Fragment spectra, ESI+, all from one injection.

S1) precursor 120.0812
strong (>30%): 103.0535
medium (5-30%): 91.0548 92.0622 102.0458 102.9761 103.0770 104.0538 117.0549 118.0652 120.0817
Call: Fragments: 103.0535 C8H7+, 91.0548 C7H7+. Composition C8H10N+; not identified further. Possibly formed in the source. (p = 1.00). Eluted at 32 s.

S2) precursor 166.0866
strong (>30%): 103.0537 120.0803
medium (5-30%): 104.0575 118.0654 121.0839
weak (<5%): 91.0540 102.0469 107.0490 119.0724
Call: Assigned ions: 120.0803 C8H10N+, 103.0537 C8H7+. [M+H]+ of Phenylalanine (C9H11NO2); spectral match. NC(Cc1ccccc1)C(=O)O Regioisomers cannot be ruled out by MS2. Eluted at 34 s.

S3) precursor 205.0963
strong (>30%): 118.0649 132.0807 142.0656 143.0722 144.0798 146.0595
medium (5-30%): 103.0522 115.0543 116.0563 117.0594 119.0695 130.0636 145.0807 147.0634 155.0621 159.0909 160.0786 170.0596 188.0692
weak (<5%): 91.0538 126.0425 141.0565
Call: Assigned ions: 146.0595 C9H8NO+, 144.0798 C10H10N+, 118.0649 C8H8N+. [M+H]+ of Tryptophan (C11H12N2O2); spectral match. NC(Cc1c[nH]c2ccccc12)C(=O)O. Compound class: Indoles and derivatives. Eluted at 46 s.

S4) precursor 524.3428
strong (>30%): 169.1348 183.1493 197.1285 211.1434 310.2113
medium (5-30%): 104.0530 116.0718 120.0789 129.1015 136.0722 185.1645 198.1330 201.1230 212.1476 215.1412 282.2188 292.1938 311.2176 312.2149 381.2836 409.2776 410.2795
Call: Fragments: 310.2113 C16H28N3O3+, 211.1434 C11H19N2O2+, 197.1285 C10H17N2O2+, 183.1493 C10H19N2O+. Likely formula C26H45N5O6 ([M+H]+, ion C26H46N5O6+). (p = 0.99). Eluted at 242 s.
Candidates for C26H45N5O6 [M+H]+, with the chance of each: CC(C)CC(NC(=O)C1CCCN1C(=O)C(N)C(C)C)C(=O)NC(C(=O)N1CCCC1C(=O)O)C(C)C (in silico), p=12%; CC(C)CC(NC(=O)C(N)C(C)C)C(=O)N1CCCC1C(=O)NC(C(=O)N1CCCC1C(=O)O)C(C)C, p=12%; CCC(C)C(NC(=O)C1CCCN1C(=O)C(N)C(C)C)C(=O)NC(C(=O)N1CCCC1C(=O)O)C(C)C (in silico), p=5%; not listed, p=71%

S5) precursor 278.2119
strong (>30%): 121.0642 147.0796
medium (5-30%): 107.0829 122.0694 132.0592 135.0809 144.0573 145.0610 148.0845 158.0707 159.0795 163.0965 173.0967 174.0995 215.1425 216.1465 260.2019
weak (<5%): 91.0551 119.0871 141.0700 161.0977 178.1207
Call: The precursor loses H2O (water) to 260.2019. [M+H]+, C17H27NO2, COc1ccc(C(CN(C)C)C2(O)CCCCC2)cc1, Venlafaxine [level 2]. Eluted at 263 s.

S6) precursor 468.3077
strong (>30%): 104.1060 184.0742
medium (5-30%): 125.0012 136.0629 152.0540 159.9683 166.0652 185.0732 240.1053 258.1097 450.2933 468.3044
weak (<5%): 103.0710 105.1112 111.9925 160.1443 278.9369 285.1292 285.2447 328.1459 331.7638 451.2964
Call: Assigned ions: 450.2933 C22H45NO6P+, 258.1097 C8H21NO6P+, 166.0652 C12H8N+, 104.1060 C5H14NO+. Fragments are those of a lysophosphatidylcholine. Mass fits LPC 14:0, C22H46NO7P, as [M+H]+. Eluted at 482 s.

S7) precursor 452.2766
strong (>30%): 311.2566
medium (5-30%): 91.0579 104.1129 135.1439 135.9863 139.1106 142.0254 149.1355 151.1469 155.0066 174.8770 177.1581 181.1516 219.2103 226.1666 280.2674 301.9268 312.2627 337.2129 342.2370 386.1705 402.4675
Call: Fragments: 311.2566 C19H35O3+, 142.0254 C2H9NO4P+. Lipid: LPE 16:1 (C21H42NO7P, [M+H]+). The chain is known only by its carbons and double bonds. Eluted at 493 s.

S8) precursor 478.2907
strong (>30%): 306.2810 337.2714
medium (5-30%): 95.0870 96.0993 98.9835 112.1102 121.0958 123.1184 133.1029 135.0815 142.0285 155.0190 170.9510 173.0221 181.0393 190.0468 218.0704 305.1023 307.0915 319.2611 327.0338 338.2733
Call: Fragment formulas: 337.2714 C21H37O3+, 319.2611 C21H35O2+, 307.0915 C12H20O7P+, 190.0468 C3H13NO6P+, 98.9835 H4O4P+. Lipid: LPE 18:2 (C23H44NO7P, [M+H]+). The chain is known only by its carbons and double bonds. Eluted at 511 s.

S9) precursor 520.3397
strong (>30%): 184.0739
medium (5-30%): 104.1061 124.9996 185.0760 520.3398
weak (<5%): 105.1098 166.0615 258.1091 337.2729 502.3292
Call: Fragments: 502.3292 C26H49NO6P+, 258.1091 C8H21NO6P+, 124.9996 C2H6O4P+, 104.1061 C5H14NO+. Lipid: LPC 18:2 (C26H50NO7P, [M+H]+). The chain is known only by its carbons and double bonds. Eluted at 516 s.

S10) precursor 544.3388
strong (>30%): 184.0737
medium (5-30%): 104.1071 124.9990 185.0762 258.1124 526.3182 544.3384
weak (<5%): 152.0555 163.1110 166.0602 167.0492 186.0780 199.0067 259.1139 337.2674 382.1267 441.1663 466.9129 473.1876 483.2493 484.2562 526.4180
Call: Fragment formulas: 258.1124 C15H16NO3+, 124.9990 C2H6O4P+, 104.1071 C5H14NO+. Lipid: LPC 20:4 (C28H50NO7P, [M+H]+). Double-bond position and branching are not determined. Eluted at 518 s.

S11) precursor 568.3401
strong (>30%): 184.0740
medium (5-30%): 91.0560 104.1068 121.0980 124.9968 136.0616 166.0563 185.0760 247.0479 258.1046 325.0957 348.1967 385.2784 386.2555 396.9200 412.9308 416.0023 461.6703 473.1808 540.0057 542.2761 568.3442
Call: Lipid: LPC 22:6 (C30H50NO7P, [M+H]+). Eluted at 519 s.

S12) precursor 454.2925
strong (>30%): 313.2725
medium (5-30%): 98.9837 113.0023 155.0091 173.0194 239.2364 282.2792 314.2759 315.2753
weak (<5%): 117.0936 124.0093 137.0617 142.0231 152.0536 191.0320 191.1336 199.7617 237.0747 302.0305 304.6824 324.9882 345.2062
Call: Peaks explained: 313.2725 C19H37O3+, 282.2792 C18H36NO+, 98.9837 H4O4P+. [M+H]+ of LPE 16:0, C21H44NO7P (rule-based lipid annotation). Eluted at 524 s.

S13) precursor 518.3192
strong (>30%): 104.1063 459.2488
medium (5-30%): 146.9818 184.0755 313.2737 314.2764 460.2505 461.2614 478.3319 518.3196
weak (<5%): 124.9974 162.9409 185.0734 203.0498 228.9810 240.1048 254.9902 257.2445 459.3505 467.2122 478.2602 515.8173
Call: Main product ions: 478.3319 C24H49NO6P+, 459.2488 C21H41NaO7P+, 313.2737 C19H37O3+, 184.0755 C12H10NO+, 146.9818 C2H5NaO4P+, 104.1063 C5H14NO+. [M+Na]+ of LPC 16:0, C24H50NO7P. (p = 0.92). Eluted at 527 s.

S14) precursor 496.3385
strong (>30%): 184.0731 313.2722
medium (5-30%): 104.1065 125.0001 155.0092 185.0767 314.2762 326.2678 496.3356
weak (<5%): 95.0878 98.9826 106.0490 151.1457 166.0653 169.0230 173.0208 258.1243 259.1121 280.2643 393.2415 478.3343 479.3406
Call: Fragments are those of a lysophosphatidylcholine. Mass fits LPC 16:0, C24H50NO7P, as [M+H]+. The spectrum gives chain length, not branching or attachment site. Eluted at 533 s.

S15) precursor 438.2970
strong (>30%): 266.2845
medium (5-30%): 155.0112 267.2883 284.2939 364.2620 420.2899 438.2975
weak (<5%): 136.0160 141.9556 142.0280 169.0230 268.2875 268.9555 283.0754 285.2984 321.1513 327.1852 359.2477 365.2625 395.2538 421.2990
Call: Fragments: 284.2939 C18H38NO+, 266.2845 C18H36N+. Likely formula C21H44NO6P ([M+H]+, ion C21H45NO6P+). Likely class: Glycerophospholipids. (p = 0.94). Eluted at 538 s.

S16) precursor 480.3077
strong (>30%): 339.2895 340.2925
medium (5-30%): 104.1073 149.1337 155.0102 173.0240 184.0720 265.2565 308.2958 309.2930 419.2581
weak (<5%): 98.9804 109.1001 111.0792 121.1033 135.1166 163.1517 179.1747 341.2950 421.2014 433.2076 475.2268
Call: Fragments: 419.2581 C21H40O6P+, 339.2895 C21H39O3+, 308.2958 C20H38NO+, 184.0720 C5H15NO4P+, 155.0102 C3H8O5P+, 104.1073 C5H14NO+. Composition C23H47NO7P+; not identified further. Likely class: Glycerophospholipids. (p = 1.00). Eluted at 540 s.

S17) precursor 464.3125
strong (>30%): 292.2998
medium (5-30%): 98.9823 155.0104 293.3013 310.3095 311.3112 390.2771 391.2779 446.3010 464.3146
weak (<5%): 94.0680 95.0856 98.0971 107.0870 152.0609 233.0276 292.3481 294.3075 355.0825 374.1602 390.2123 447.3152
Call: Fragment formulas: 310.3095 C20H40NO+, 292.2998 C20H38N+. Likely formula C23H46NO6P ([M+H]+, ion C23H47NO6P+). Likely class: Glycerophospholipids. (p = 0.95). Eluted at 554 s.
Candidates for C23H46NO6P [M+H]+, with the chance of each: CCCCCC=CCC=CCCCCCCCCNCCOP(=O)(O)OCC(O)CO (in silico), p=14%; not listed, p=86%

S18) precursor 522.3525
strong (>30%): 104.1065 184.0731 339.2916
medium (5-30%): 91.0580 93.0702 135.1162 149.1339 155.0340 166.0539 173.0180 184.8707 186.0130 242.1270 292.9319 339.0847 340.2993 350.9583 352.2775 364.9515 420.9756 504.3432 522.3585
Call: Fragment formulas: 504.3432 C26H51NO6P+, 340.2993 C24H38N+, 184.0731 C5H15NO4P+, 104.1065 C5H14NO+. LPC 18:1, C26H52NO7P, [M+H]+; lysophosphatidylcholine by its class-specific fragments. Eluted at 556 s.

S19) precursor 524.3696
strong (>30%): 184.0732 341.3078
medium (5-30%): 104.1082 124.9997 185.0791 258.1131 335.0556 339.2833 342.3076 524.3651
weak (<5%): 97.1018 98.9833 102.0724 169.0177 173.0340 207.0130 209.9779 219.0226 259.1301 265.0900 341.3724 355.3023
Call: Assigned ions: 184.0732 C5H15NO4P+, 124.9997 C2H6O4P+. Composition C26H55NO7P+; not identified further. Likely class: Glycerophospholipids. (p = 1.00). Eluted at 573 s.

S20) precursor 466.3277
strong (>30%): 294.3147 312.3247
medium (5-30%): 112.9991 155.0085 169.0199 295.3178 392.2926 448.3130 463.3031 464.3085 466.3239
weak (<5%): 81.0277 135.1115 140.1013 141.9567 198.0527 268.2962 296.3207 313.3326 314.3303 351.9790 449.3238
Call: Peaks explained: 392.2926 C20H43NO4P+, 312.3247 C20H42NO+, 294.3147 C20H40N+. Likely formula C23H48NO6P ([M+H]+, ion C23H49NO6P+). Likely class: Glycerophospholipids. (p = 0.93). Eluted at 586 s.
Candidates for C23H48NO6P [M+H]+, with the chance of each: CCCCCCCCC=CCCCCCCCCNCCOP(=O)(O)OCC(O)CO (in silico), p=9%; not listed, p=91%

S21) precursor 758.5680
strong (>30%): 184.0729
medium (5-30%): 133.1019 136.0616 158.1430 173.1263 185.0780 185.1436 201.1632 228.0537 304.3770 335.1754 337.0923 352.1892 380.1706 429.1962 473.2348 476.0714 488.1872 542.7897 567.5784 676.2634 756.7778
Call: Fragment formulas: 335.1754 C19H28O3P+, 201.1632 C15H21+, 184.0729 C5H15NO4P+, 133.1019 C10H13+. PC 34:2, C42H80NO8P, [M+H]+; phosphatidylcholine by its class-specific fragments. Sum composition; the individual chains are not resolved. Eluted at 632 s.

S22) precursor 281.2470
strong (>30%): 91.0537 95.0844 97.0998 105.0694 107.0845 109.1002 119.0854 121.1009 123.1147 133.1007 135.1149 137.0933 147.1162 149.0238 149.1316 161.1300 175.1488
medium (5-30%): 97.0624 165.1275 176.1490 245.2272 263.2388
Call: Assigned ions: 147.1162 C11H15+, 133.1007 C10H13+, 121.1009 C9H13+. Composition C18H33O2+; not identified further. (p = 1.00). Eluted at 673 s.

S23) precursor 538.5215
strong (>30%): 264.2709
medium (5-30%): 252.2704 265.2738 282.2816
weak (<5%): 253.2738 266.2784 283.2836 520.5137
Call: Cer 18:1;O2/16:0, C34H67NO3, [M+H]+ (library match). Double-bond positions are not determined. Belongs to ceramide. Eluted at 841 s.

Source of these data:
Organism: Homo sapiens
Acquired on: maXis
Study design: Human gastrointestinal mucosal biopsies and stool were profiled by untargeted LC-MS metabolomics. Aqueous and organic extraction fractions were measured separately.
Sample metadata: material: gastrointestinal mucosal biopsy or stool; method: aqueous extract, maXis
Dataset: Human dataset
